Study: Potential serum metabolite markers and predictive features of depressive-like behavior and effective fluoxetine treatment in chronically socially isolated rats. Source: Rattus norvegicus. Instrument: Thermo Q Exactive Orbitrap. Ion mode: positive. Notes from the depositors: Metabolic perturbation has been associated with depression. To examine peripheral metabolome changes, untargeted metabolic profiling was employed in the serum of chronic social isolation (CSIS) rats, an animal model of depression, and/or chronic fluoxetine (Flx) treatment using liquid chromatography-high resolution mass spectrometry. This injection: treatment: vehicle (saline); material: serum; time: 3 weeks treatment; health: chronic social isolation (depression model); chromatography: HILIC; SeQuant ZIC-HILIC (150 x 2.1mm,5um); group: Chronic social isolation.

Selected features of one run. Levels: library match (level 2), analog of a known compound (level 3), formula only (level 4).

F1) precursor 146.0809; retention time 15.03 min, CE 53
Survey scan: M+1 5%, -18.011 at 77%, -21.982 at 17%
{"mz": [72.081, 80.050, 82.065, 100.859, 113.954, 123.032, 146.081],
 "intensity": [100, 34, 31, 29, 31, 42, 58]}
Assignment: Composition C6H12NO3+; not identified further. Likely class: Carboxylic acids and derivatives.
Fragment ions: 72.081 C4H10N+ (loss of C2H2O3); 80.050 C5H6N+ (loss of CH6O3); 82.065 C5H8N+ (loss of CH2O2 + H2O); 146.081 C6H12NO3+ (precursor)
Structure candidates for C6H11NO3 [M+H]+, most likely first: 3-methyloxazinane-6-carboxylic acid, CC1CCC(C(=O)O)ON1 (15%); 3-Hydroxy-1-methylpyrrolidine-2-carboxylic acid, CN1CCC(O)C1C(=O)O (7%); something else (78%)

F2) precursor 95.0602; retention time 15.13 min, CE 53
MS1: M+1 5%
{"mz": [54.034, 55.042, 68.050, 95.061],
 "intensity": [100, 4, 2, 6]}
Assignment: Composition C5H7N2+; not identified further. Possibly formed in the source.
Fragment ions: 54.034 C3H4N+ (loss of C2H3N); 95.061 C5H7N2+ (precursor)

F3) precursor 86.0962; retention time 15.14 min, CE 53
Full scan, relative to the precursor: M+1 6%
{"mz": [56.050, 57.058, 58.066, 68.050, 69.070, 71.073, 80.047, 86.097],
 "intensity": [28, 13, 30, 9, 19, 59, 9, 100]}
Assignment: Composition C5H12N+; not identified further.
Fragment ions: 56.050 C3H6N+ (loss of C2H6); 58.066 C3H8N+ (loss of C2H4); 69.070 C5H9+ (loss of NH3); 86.097 C5H12N+ (precursor)

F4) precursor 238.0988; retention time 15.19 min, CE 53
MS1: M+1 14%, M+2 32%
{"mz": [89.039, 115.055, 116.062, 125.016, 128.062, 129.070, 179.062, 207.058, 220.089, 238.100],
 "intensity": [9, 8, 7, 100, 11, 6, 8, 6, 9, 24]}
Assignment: [M+H]+, C13H16ClNO, CNC1(c2ccccc2Cl)CCCCC1=O, Ketamine [level 2] Isomers are not excluded. Class: Benzenoids / Benzene and substituted derivatives.
Fragment ions: 89.039 C7H5+ (loss of C6H12ClNO); 115.055 C9H7+ (loss of C4H10ClNO); 125.016 C7H6Cl+ chlorobenzyl; 128.062 C10H8+•; 129.070 C10H9+ (loss of C3H8ClNO); 238.100 C13H17ClNO+ (precursor)

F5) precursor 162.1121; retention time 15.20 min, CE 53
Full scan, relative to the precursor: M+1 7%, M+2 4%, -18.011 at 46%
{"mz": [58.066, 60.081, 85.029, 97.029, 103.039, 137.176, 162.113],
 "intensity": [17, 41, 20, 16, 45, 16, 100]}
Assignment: Composition C7H16NO3+; not identified further.
Fragment ions: 58.066 C3H8N+ (loss of C4H8O3); 60.081 C3H10N+ (loss of C4H6O3); 85.029 C4H5O2+ (loss of C3H11NO); 103.039 C4H7O3+ (loss of C3H9N); 162.113 C7H16NO3+ (precursor)

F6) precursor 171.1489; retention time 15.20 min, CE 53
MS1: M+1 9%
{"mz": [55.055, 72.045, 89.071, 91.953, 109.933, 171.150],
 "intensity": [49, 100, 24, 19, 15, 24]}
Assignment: Likely formula C9H18N2O ([M+H]+, ion C9H19N2O+).
Fragment ions: 55.055 C4H7+ (loss of C5H12N2O); 72.045 C3H6NO+ (loss of C6H13N); 89.071 C3H9N2O+ (loss of C6H10); 171.150 C9H19N2O+ (precursor)
Structure candidates for C9H18N2O [M+H]+, most likely first: 3-Cyclohexyl-1,1-dimethylurea, CN(C)C(=O)NC1CCCCC1 (14%); N,N,4,4,6-pentamethyl-5,6-dihydro-1,3-oxazin-2-amine, CC1CC(C)(C)N=C(N(C)C)O1 (11%); something else (75%)

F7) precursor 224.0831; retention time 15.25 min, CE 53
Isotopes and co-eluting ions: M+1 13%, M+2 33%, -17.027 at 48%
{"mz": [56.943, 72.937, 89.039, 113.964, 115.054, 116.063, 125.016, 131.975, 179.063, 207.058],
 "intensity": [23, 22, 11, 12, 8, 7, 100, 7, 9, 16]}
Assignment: Composition C12H15ClNO+; not identified further. Likely class: Benzene and substituted derivatives.
Fragment ions: 89.039 C7H5+ (loss of C5H10ClNO); 115.054 C9H7+ (loss of C3H8ClNO); 125.016 C7H6Cl+ (loss of C5H9NO); 179.063 C11H12Cl+ (loss of CH3NO); 207.058 C12H12ClO+ (loss of NH3)

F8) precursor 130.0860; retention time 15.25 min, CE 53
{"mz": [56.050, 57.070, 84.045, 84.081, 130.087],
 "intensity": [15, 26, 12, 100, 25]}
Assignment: Composition C6H12NO2+; not identified further. Likely class: Carboxylic acids and derivatives. Possibly formed in the source.
Fragment ions: 56.050 C3H6N+ (loss of C3H6O2); 57.070 C4H9+ (loss of C2H3NO2); 84.045 C4H6NO+ (loss of C2H6O); 84.081 C5H10N+ (loss of CH2O2); 130.087 C6H12NO2+ (precursor)
